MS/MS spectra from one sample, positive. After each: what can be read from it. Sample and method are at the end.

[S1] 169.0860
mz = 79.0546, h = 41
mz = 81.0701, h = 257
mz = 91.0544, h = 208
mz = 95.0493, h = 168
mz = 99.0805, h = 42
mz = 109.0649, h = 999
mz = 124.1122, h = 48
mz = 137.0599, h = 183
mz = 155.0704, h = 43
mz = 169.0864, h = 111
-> Ion formula C9H13O3+; adduct and structure open. (p = 1.00). Observed at 583 s.
Assigned peaks: 169.0864 C9H13O3+ (precursor); 155.0704 C8H11O3+ loss of CH2; 137.0599 C8H9O2+ loss of CH4O; 109.0649 C7H9O+ loss of C2H4O2; 99.0805 C6H11O+ loss of C3H2O2; 95.0493 C6H7O+ loss of C3H6O2; 91.0544 C7H7+ loss of C2H6O3; 81.0701 C6H9+ loss of C3H4O3; 79.0546 C6H7+ loss of C3H6O3

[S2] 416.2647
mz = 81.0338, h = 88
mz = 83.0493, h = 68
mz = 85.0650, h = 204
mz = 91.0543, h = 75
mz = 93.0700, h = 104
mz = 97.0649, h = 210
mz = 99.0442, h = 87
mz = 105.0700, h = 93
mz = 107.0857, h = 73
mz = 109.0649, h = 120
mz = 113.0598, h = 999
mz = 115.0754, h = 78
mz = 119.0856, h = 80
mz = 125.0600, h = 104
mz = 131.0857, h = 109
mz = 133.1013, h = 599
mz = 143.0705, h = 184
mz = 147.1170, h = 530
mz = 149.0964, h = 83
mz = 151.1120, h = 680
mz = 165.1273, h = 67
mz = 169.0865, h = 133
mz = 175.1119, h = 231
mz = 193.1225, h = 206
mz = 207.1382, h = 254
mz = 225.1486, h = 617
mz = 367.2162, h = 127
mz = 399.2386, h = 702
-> Likely formula C21H34O7 ([M+NH4]+, ion C21H38NO7+). (p = 1.00). Observed at 603 s.
Assigned peaks: 399.2386 C21H35O7+ loss of NH3; 225.1486 C13H21O3+; 207.1382 C13H19O2+; 193.1225 C12H17O2+; 175.1119 C12H15O+; 169.0865 C9H13O3+; 165.1273 C11H17O+; 151.1120 C10H15O+; 149.0964 C10H13O+; 147.1170 C11H15+; 143.0705 C7H11O3+; 131.0857 C10H11+; 125.0600 C7H9O2+; 119.0856 C9H11+; 115.0754 C6H11O2+; 113.0598 C6H9O2+; 109.0649 C7H9O+; 107.0857 C8H11+; 105.0700 C8H9+; 99.0442 C5H7O2+; 97.0649 C6H9O+; 93.0700 C7H9+; 91.0543 C7H7+; 85.0650 C5H9O+; 83.0493 C5H7O+; 81.0338 C5H5O+

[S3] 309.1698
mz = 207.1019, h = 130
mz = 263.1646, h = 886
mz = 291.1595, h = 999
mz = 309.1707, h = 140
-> Level 3: related to the [M+H]+ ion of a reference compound, CC(C(=O)O)=C1CCC2(C)CCC(O)C(C)C2C1=O, with +C2H2O (+42.0106 Da). Formula C17H24O5, [M+H]+. Treat the relationship as a lead only. Observed at 553 s.
Assigned peaks: 309.1707 C17H25O5+ (precursor); 291.1595 C17H23O4+ loss of H2O; 263.1646 C16H23O3+ loss of CH2O2

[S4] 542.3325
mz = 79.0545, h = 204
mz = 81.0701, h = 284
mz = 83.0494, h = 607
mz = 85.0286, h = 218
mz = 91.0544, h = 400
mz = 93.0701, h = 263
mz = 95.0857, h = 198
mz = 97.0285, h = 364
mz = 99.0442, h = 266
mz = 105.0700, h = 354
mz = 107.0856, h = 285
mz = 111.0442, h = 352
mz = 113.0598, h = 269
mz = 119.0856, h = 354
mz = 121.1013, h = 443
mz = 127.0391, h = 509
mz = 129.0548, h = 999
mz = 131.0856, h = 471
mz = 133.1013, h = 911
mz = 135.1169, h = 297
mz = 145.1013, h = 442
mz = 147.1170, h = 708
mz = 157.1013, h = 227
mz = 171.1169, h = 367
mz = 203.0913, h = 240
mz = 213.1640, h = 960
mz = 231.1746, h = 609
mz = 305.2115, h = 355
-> Likely formula C28H44O9 ([M+NH4]+, ion C28H48NO9+). (p = 0.90). Observed at 600 s.
Assigned peaks: 305.2115 C19H29O3+; 231.1746 C16H23O+; 213.1640 C16H21+; 203.0913 C9H15O5+; 171.1169 C13H15+; 157.1013 C12H13+; 147.1170 C11H15+; 135.1169 C10H15+; 131.0856 C10H11+; 129.0548 C6H9O3+; 127.0391 C6H7O3+; 121.1013 C9H13+; 119.0856 C9H11+; 113.0598 C6H9O2+; 111.0442 C6H7O2+; 107.0856 C8H11+; 105.0700 C8H9+; 99.0442 C5H7O2+; 97.0285 C5H5O2+; 95.0857 C7H11+; 93.0701 C7H9+; 91.0544 C7H7+; 85.0286 C4H5O2+; 83.0494 C5H7O+; 81.0701 C6H9+; 79.0545 C6H7+

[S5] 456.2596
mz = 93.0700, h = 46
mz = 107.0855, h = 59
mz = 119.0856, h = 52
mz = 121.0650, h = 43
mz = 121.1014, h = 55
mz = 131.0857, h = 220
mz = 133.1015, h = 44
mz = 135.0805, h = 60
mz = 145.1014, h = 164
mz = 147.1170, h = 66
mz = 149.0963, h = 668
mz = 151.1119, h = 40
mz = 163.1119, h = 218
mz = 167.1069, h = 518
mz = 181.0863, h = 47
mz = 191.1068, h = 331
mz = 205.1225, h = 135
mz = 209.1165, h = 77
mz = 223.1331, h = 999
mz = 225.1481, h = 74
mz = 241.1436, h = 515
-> Likely formula C23H34O8 ([M+NH4]+, ion C23H38NO8+). (p = 0.99). Observed at 546 s.
Assigned peaks: 241.1436 C13H21O4+; 225.1481 C13H21O3+; 223.1331 C13H19O3+; 209.1165 C12H17O3+; 205.1225 C13H17O2+; 191.1068 C12H15O2+; 181.0863 C10H13O3+; 167.1069 C10H15O2+; 163.1119 C11H15O+; 151.1119 C10H15O+; 149.0963 C10H13O+; 147.1170 C11H15+; 135.0805 C9H11O+; 131.0857 C10H11+; 121.1014 C9H13+; 121.0650 C8H9O+; 119.0856 C9H11+; 107.0855 C8H11+; 93.0700 C7H9+

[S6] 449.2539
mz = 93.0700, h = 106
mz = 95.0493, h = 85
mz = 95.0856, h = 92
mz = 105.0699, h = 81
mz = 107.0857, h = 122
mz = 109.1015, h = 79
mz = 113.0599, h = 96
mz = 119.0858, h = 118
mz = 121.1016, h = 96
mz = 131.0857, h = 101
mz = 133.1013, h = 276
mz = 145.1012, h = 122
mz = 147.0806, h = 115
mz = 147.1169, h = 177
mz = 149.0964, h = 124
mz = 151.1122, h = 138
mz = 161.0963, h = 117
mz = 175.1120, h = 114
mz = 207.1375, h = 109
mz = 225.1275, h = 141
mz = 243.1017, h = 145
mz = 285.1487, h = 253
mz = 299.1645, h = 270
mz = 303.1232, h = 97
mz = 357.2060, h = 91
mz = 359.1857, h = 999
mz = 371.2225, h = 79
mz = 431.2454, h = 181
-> Ion formula C25H37O7+; adduct and structure open. (p = 0.99). Observed at 594 s.
Assigned peaks: 371.2225 C23H31O4+ loss of C2H6O3; 359.1857 C21H27O5+ loss of C4H10O2; 357.2060 C22H29O4+ loss of C3H8O3; 303.1232 C17H19O5+; 299.1645 C19H23O3+; 285.1487 C18H21O3+; 243.1017 C15H15O3+; 225.1275 C16H17O+; 207.1375 C13H19O2+; 175.1120 C12H15O+; 161.0963 C11H13O+; 151.1122 C10H15O+; 149.0964 C10H13O+; 147.1169 C11H15+; 147.0806 C10H11O+; 131.0857 C10H11+; 121.1016 C9H13+; 119.0858 C9H11+; 113.0599 C6H9O2+; 109.1015 C8H13+; 107.0857 C8H11+; 105.0699 C8H9+; 95.0856 C7H11+; 95.0493 C6H7O+; 93.0700 C7H9+

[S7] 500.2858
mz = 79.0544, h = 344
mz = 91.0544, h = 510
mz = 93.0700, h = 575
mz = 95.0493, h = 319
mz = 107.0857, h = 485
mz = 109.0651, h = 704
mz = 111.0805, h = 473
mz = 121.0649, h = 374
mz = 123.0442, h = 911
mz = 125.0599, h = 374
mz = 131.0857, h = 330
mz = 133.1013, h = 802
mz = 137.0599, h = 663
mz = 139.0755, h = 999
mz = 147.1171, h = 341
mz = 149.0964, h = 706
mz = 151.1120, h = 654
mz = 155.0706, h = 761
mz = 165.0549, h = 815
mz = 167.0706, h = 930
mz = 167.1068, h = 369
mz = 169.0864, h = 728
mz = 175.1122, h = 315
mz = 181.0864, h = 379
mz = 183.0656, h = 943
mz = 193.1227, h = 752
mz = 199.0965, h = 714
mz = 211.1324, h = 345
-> Likely formula C25H38O9 ([M+NH4]+, ion C25H42NO9+). (p = 0.96). Observed at 590 s.
Assigned peaks: 211.1324 C12H19O3+; 199.0965 C10H15O4+; 193.1227 C12H17O2+; 183.0656 C9H11O4+; 181.0864 C10H13O3+; 175.1122 C12H15O+; 169.0864 C9H13O3+; 167.1068 C10H15O2+; 167.0706 C9H11O3+; 165.0549 C9H9O3+; 155.0706 C8H11O3+; 151.1120 C10H15O+; 149.0964 C10H13O+; 147.1171 C11H15+; 139.0755 C8H11O2+; 137.0599 C8H9O2+; 131.0857 C10H11+; 125.0599 C7H9O2+; 123.0442 C7H7O2+; 121.0649 C8H9O+; 111.0805 C7H11O+; 109.0651 C7H9O+; 107.0857 C8H11+; 95.0493 C6H7O+; 93.0700 C7H9+; 91.0544 C7H7+; 79.0544 C6H7+

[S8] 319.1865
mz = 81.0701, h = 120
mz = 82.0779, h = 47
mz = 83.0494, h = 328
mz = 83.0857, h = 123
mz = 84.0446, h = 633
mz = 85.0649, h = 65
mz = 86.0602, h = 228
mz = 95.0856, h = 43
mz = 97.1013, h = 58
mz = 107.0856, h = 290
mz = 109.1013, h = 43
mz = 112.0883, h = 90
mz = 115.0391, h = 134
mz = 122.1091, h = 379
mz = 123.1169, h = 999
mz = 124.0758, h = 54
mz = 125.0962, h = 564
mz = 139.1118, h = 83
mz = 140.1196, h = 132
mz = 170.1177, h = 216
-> Ion C14H27N2O6+; neutral C14H26N2O6, RDBE 3; structure open. Observed at 579 s.
Assigned peaks: 170.1177 C9H16NO2+; 139.1118 C9H15O+; 125.0962 C8H13O+; 124.0758 C7H10NO+; 123.1169 C9H15+; 115.0391 C5H7O3+; 109.1013 C8H13+; 107.0856 C8H11+; 97.1013 C7H13+; 95.0856 C7H11+; 86.0602 C4H8NO+; 85.0649 C5H9O+; 84.0446 C4H6NO+; 83.0857 C6H11+; 83.0494 C5H7O+; 81.0701 C6H9+

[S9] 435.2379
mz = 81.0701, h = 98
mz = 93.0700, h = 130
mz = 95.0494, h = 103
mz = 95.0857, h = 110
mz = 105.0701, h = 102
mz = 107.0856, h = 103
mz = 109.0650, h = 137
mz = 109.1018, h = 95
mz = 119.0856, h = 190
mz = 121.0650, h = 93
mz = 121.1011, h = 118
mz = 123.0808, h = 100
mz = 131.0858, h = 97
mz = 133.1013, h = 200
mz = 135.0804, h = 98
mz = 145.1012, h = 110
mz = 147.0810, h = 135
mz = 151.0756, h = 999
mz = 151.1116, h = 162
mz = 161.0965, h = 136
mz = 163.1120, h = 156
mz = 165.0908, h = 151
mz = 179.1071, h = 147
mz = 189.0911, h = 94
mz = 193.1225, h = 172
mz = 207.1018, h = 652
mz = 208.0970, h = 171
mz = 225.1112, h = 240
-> Ion formula C24H35O7+; adduct and structure open. (p = 0.99). Observed at 534 s.
Assigned peaks: 207.1018 C12H15O3+; 193.1225 C12H17O2+; 189.0911 C12H13O2+; 179.1071 C11H15O2+; 165.0908 C10H13O2+; 163.1120 C11H15O+; 161.0965 C11H13O+; 151.1116 C10H15O+; 151.0756 C9H11O2+; 147.0810 C10H11O+; 135.0804 C9H11O+; 131.0858 C10H11+; 123.0808 C8H11O+; 121.1011 C9H13+; 121.0650 C8H9O+; 119.0856 C9H11+; 109.1018 C8H13+; 109.0650 C7H9O+; 107.0856 C8H11+; 105.0701 C8H9+; 95.0857 C7H11+; 95.0494 C6H7O+; 93.0700 C7H9+; 81.0701 C6H9+

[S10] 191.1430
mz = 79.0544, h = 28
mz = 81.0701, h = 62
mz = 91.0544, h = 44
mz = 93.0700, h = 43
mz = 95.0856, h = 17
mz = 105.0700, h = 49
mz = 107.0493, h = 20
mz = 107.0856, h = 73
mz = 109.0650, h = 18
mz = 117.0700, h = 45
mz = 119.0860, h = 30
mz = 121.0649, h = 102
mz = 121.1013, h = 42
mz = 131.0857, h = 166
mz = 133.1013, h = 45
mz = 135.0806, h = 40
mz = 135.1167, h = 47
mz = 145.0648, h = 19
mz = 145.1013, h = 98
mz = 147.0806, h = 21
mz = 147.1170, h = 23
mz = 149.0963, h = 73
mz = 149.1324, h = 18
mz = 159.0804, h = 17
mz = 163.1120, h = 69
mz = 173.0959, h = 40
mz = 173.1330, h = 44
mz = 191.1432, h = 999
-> Ion formula C13H19O+; adduct and structure open. (p = 1.00). Observed at 548 s.
Assigned peaks: 191.1432 C13H19O+ (precursor); 173.1330 C13H17+ loss of H2O; 163.1120 C11H15O+ loss of C2H4; 149.1324 C11H17+ loss of C2H2O; 149.0963 C10H13O+ loss of C3H6; 147.1170 C11H15+ loss of C2H4O; 147.0806 C10H11O+ loss of C3H8; 135.1167 C10H15+ loss of C3H4O; 135.0806 C9H11O+ loss of C4H8; 131.0857 C10H11+ loss of C3H8O; 121.1013 C9H13+ loss of C4H6O; 121.0649 C8H9O+ loss of C5H10; 119.0860 C9H11+ loss of C4H8O; 117.0700 C9H9+ loss of C4H10O; 109.0650 C7H9O+ loss of C6H10; 107.0856 C8H11+ loss of C5H8O; 107.0493 C7H7O+ loss of C6H12; 105.0700 C8H9+ loss of C5H10O; 95.0856 C7H11+ loss of C6H8O; 93.0700 C7H9+ loss of C6H10O; 91.0544 C7H7+; 81.0701 C6H9+; 79.0544 C6H7+

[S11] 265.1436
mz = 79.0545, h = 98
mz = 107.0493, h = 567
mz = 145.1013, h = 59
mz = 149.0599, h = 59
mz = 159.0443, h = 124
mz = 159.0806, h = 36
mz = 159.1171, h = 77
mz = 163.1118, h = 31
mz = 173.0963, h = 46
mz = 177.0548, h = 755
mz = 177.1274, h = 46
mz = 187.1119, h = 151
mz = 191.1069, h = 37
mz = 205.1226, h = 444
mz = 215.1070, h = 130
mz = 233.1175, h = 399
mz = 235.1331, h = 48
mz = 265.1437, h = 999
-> Ion formula C15H21O4+; adduct and structure open. (p = 1.00). Observed at 585 s.
Assigned peaks: 265.1437 C15H21O4+ (precursor); 235.1331 C14H19O3+ loss of CH2O; 233.1175 C14H17O3+ loss of CH4O; 215.1070 C14H15O2+ loss of CH6O2; 205.1226 C13H17O2+ loss of C2H4O2; 191.1069 C12H15O2+ loss of C3H6O2; 187.1119 C13H15O+ loss of C2H6O3; 177.1274 C12H17O+ loss of C3H4O3; 177.0548 C10H9O3+ loss of C5H12O; 173.0963 C12H13O+ loss of C3H8O3; 163.1118 C11H15O+; 159.1171 C12H15+; 159.0806 C11H11O+; 149.0599 C9H9O2+; 107.0493 C7H7O+; 79.0545 C6H7+

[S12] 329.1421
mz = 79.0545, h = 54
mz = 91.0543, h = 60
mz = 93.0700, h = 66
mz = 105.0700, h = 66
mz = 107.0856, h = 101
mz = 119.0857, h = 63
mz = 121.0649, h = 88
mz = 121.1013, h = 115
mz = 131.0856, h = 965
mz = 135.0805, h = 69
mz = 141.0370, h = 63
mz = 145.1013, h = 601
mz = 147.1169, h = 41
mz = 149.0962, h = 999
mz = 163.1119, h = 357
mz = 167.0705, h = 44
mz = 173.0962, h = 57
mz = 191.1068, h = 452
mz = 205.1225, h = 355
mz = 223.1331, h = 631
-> Precursor ion composition C16H25O5S+; no structure assigned. Observed at 579 s.
Assigned peaks: 223.1331 C13H19O3+; 205.1225 C13H17O2+; 191.1068 C12H15O2+; 173.0962 C12H13O+; 167.0705 C9H11O3+; 163.1119 C11H15O+; 149.0962 C10H13O+; 147.1169 C11H15+; 141.0370 C7H9OS+; 135.0805 C9H11O+; 131.0856 C10H11+; 121.1013 C9H13+; 121.0649 C8H9O+; 119.0857 C9H11+; 107.0856 C8H11+; 105.0700 C8H9+; 93.0700 C7H9+; 91.0543 C7H7+; 79.0545 C6H7+

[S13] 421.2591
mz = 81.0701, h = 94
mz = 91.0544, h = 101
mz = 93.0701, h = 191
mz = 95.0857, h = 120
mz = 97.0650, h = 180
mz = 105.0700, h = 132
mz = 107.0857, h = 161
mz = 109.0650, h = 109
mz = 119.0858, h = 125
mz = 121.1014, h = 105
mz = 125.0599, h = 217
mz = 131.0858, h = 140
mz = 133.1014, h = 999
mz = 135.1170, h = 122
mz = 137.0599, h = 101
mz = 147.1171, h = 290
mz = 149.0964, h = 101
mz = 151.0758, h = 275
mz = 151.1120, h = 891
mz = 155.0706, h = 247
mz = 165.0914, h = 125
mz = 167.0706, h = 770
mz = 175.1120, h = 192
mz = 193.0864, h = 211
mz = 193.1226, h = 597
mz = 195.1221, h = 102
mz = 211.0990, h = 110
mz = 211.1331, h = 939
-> Ion formula C24H37O6+; adduct and structure open. (p = 1.00). Observed at 573 s.
Assigned peaks: 211.1331 C12H19O3+; 195.1221 C8H19O5+; 193.1226 C12H17O2+; 193.0864 C11H13O3+; 175.1120 C12H15O+; 167.0706 C9H11O3+; 165.0914 C10H13O2+; 155.0706 C8H11O3+; 151.1120 C10H15O+; 151.0758 C9H11O2+; 149.0964 C10H13O+; 147.1171 C11H15+; 137.0599 C8H9O2+; 135.1170 C10H15+; 131.0858 C10H11+; 125.0599 C7H9O2+; 121.1014 C9H13+; 119.0858 C9H11+; 109.0650 C7H9O+; 107.0857 C8H11+; 105.0700 C8H9+; 97.0650 C6H9O+; 95.0857 C7H11+; 93.0701 C7H9+; 91.0544 C7H7+; 81.0701 C6H9+

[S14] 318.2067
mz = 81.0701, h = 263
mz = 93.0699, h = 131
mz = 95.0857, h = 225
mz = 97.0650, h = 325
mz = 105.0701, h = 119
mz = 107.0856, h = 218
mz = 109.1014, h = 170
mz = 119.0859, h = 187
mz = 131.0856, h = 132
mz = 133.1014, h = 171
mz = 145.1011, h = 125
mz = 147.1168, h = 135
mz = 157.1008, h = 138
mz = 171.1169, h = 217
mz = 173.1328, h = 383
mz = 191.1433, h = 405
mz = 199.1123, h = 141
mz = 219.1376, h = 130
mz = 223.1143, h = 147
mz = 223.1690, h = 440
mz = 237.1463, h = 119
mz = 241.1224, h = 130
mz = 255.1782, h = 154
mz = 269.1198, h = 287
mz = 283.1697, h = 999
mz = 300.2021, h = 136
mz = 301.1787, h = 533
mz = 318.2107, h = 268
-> Likely formula C19H24O3 ([M+NH4]+, ion C19H28NO3+). (p = 0.93). Observed at 578 s.
Assigned peaks: 283.1697 C19H23O2+ loss of H2O + NH3; 241.1224 C16H17O2+ loss of C3H11NO; 223.1690 C14H23O2+ loss of C5H5NO; 219.1376 C14H19O2+ loss of C5H9NO; 199.1123 C14H15O+; 191.1433 C13H19O+; 173.1328 C13H17+; 171.1169 C13H15+; 157.1008 C12H13+; 147.1168 C11H15+; 131.0856 C10H11+; 119.0859 C9H11+; 109.1014 C8H13+; 107.0856 C8H11+; 105.0701 C8H9+; 97.0650 C6H9O+; 95.0857 C7H11+; 93.0699 C7H9+; 81.0701 C6H9+

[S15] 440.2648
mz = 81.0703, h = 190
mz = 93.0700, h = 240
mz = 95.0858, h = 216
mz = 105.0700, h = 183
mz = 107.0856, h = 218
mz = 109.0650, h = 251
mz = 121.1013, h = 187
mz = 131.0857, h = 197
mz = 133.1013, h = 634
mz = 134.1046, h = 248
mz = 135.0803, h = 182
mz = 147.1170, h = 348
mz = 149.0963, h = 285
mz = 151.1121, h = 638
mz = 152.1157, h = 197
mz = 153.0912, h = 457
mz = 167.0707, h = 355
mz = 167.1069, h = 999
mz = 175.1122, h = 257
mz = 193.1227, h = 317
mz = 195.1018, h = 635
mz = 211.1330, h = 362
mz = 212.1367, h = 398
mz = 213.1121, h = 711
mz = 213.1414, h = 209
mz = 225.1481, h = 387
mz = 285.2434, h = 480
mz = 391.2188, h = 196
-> Likely formula C23H34O7 ([M+NH4]+, ion C23H38NO7+). (p = 0.97). Observed at 571 s.
Assigned peaks: 285.2434 C17H33O3+; 225.1481 C13H21O3+; 213.1121 C11H17O4+; 211.1330 C12H19O3+; 195.1018 C11H15O3+; 193.1227 C12H17O2+; 175.1122 C12H15O+; 167.1069 C10H15O2+; 167.0707 C9H11O3+; 153.0912 C9H13O2+; 151.1121 C10H15O+; 149.0963 C10H13O+; 147.1170 C11H15+; 135.0803 C9H11O+; 131.0857 C10H11+; 121.1013 C9H13+; 109.0650 C7H9O+; 107.0856 C8H11+; 105.0700 C8H9+; 95.0858 C7H11+; 93.0700 C7H9+; 81.0703 C6H9+

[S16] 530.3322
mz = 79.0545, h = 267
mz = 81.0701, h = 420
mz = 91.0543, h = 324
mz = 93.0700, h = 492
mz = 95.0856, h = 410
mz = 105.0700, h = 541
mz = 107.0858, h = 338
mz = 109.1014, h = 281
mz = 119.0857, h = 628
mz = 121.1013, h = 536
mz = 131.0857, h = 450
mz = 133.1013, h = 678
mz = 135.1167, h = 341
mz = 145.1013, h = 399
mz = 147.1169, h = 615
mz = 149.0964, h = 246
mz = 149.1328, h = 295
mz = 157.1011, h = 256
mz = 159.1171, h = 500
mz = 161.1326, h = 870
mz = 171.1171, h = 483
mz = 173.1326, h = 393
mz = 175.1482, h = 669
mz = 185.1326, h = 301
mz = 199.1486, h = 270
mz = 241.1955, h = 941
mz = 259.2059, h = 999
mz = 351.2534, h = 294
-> Level 3: related to the [M+NH4]+ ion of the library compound, C=C1C(OC2OC(CO)C(O)C(O)C2O)CC2C(C)(C)C(O)CCC2(C)C1CCC(C)=CCO, with +CO (+27.9949 Da). Ion C27H48NO9+, neutral C27H44O9. The link is tentative. Observed at 584 s.
Assigned peaks: 241.1955 C18H25+; 199.1486 C15H19+; 185.1326 C14H17+; 175.1482 C13H19+; 173.1326 C13H17+; 171.1171 C13H15+; 161.1326 C12H17+; 159.1171 C12H15+; 157.1011 C12H13+; 149.1328 C11H17+; 149.0964 C10H13O+; 147.1169 C11H15+; 135.1167 C10H15+; 131.0857 C10H11+; 121.1013 C9H13+; 119.0857 C9H11+; 109.1014 C8H13+; 107.0858 C8H11+; 105.0700 C8H9+; 95.0856 C7H11+; 93.0700 C7H9+; 91.0543 C7H7+; 81.0701 C6H9+; 79.0545 C6H7+

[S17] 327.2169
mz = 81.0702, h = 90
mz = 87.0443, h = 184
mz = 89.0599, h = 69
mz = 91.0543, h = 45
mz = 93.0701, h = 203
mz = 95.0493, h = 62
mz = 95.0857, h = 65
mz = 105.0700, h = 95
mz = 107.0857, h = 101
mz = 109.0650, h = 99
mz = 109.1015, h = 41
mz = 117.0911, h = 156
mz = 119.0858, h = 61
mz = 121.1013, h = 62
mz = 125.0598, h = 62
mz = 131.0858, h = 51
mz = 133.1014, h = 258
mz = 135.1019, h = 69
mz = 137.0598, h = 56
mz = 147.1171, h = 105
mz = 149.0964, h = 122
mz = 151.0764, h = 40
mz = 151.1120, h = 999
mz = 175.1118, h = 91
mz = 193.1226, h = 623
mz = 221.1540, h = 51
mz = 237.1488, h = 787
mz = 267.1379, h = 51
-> Ion formula C18H31O5+; adduct and structure open. (p = 0.99). Observed at 568 s.
Assigned peaks: 237.1488 C14H21O3+ loss of C4H10O2; 221.1540 C14H21O2+; 193.1226 C12H17O2+; 175.1118 C12H15O+; 151.1120 C10H15O+; 151.0764 C9H11O2+; 149.0964 C10H13O+; 147.1171 C11H15+; 137.0598 C8H9O2+; 135.1019 C6H15O3+; 131.0858 C10H11+; 125.0598 C7H9O2+; 121.1013 C9H13+; 119.0858 C9H11+; 117.0911 C6H13O2+; 109.1015 C8H13+; 109.0650 C7H9O+; 107.0857 C8H11+; 105.0700 C8H9+; 95.0857 C7H11+; 95.0493 C6H7O+; 93.0701 C7H9+; 91.0543 C7H7+; 87.0443 C4H7O2+; 81.0702 C6H9+

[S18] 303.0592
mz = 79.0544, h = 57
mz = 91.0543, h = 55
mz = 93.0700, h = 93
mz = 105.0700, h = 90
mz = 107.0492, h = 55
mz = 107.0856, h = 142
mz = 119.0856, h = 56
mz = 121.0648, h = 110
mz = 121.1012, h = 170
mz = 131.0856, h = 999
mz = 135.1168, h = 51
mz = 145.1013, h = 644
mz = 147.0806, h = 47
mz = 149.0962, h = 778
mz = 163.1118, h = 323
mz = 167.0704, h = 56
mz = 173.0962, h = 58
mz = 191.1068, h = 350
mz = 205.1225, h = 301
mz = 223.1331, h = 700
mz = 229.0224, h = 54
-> Likely formula C13H19BrO3 ([M+H]+, ion C13H20BrO3+). (p = 0.91). Observed at 596 s.
Assigned peaks: 229.0224 C10H14BrO+ loss of C3H6O2; 223.1331 C13H19O3+ loss of HBr; 205.1225 C13H17O2+ loss of H3BrO; 191.1068 C12H15O2+; 173.0962 C12H13O+; 167.0704 C9H11O3+; 163.1118 C11H15O+; 149.0962 C10H13O+; 147.0806 C10H11O+; 135.1168 C10H15+; 131.0856 C10H11+; 121.1012 C9H13+; 121.0648 C8H9O+; 119.0856 C9H11+; 107.0856 C8H11+; 107.0492 C7H7O+; 105.0700 C8H9+; 93.0700 C7H9+; 91.0543 C7H7+; 79.0544 C6H7+

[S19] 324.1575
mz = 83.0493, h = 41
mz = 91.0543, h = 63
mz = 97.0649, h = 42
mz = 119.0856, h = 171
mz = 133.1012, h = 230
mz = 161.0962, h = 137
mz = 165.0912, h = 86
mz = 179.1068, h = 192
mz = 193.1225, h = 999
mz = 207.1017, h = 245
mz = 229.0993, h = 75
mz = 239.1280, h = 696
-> Ion formula C14H27ClNO5+; adduct and structure open. (p = 0.91). Observed at 557 s.
Assigned peaks: 229.0993 C12H18ClO2+ loss of C2H9NO3; 193.1225 C12H17O2+; 179.1068 C11H15O2+; 165.0912 C10H13O2+; 161.0962 C11H13O+; 119.0856 C9H11+; 97.0649 C6H9O+; 91.0543 C7H7+; 83.0493 C5H7O+

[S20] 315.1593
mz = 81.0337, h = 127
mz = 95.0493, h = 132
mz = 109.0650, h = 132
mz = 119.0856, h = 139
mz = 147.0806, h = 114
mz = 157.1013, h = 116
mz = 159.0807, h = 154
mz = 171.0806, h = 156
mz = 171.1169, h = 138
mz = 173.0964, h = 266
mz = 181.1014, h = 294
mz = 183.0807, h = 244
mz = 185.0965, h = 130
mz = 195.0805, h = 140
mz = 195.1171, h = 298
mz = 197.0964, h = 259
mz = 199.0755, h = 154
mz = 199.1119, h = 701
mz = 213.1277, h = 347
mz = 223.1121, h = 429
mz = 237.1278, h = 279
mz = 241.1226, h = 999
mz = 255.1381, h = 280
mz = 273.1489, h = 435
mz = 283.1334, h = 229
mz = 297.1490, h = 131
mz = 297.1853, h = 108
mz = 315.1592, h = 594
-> Ion formula C19H23O4+; adduct and structure open. (p = 0.99). Observed at 606 s.
Assigned peaks: 315.1592 C19H23O4+ (precursor); 297.1490 C19H21O3+ loss of H2O; 283.1334 C18H19O3+ loss of CH4O; 273.1489 C17H21O3+ loss of C2H2O; 255.1381 C17H19O2+ loss of C2H4O2; 241.1226 C16H17O2+ loss of C3H6O2; 237.1278 C17H17O+ loss of C2H6O3; 223.1121 C16H15O+ loss of C3H8O3; 213.1277 C15H17O+; 199.1119 C14H15O+; 199.0755 C13H11O2+; 197.0964 C14H13O+; 195.1171 C15H15+; 195.0805 C14H11O+; 185.0965 C13H13O+; 183.0807 C13H11O+; 181.1014 C14H13+; 173.0964 C12H13O+; 171.1169 C13H15+; 171.0806 C12H11O+; 159.0807 C11H11O+; 157.1013 C12H13+; 147.0806 C10H11O+; 119.0856 C9H11+; 109.0650 C7H9O+; 95.0493 C6H7O+; 81.0337 C5H5O+

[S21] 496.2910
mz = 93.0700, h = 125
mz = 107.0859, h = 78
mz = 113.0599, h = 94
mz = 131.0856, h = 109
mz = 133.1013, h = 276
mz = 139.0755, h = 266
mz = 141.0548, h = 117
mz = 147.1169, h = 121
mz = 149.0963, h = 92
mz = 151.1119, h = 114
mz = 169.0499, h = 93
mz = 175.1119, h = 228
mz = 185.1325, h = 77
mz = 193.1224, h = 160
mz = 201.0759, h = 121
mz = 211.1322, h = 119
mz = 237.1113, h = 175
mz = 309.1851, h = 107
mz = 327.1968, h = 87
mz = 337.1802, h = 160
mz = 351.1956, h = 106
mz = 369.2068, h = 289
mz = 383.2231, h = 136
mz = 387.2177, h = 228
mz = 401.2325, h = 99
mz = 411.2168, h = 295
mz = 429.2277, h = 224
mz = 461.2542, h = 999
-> Likely formula C26H38O8 ([M+NH4]+, ion C26H42NO8+). (p = 0.99). Observed at 586 s.
Assigned peaks: 461.2542 C26H37O7+ loss of H2O + NH3; 429.2277 C25H33O6+ loss of CH9NO2; 411.2168 C25H31O5+ loss of CH11NO3; 401.2325 C24H33O5+ loss of C2H9NO3; 387.2177 C23H31O5+; 383.2231 C24H31O4+; 369.2068 C23H29O4+; 351.1956 C23H27O3+; 211.1322 C12H19O3+; 201.0759 C9H13O5+; 193.1224 C12H17O2+; 185.1325 C14H17+; 175.1119 C12H15O+; 169.0499 C8H9O4+; 151.1119 C10H15O+; 149.0963 C10H13O+; 147.1169 C11H15+; 141.0548 C7H9O3+; 139.0755 C8H11O2+; 131.0856 C10H11+; 113.0599 C6H9O2+; 107.0859 C8H11+; 93.0700 C7H9+

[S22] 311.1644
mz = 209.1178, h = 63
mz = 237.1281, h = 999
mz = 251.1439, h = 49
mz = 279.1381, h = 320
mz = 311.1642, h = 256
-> Ion formula C20H23O3+; adduct and structure open. (p = 1.00). Observed at 572 s.
Assigned peaks: 311.1642 C20H23O3+ (precursor); 279.1381 C19H19O2+ loss of CH4O; 251.1439 C18H19O+ loss of C2H4O2; 237.1281 C17H17O+ loss of C3H6O2; 209.1178 C12H17O3+

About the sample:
Source given for the study: Ocean Environmental Samples
Instrument: Q Exactive
Study design: Ocean environmental samples from a CCE P2107 cruise were analysed by LC-MS on a Q Exactive, with domoic acid and related toxin standards.
Method: Q Exactive
Setting: ocean, CCE P2107 cruise
Title: 220420 CCEP2107JA EnvMetabOrbi
Tags: Ocean
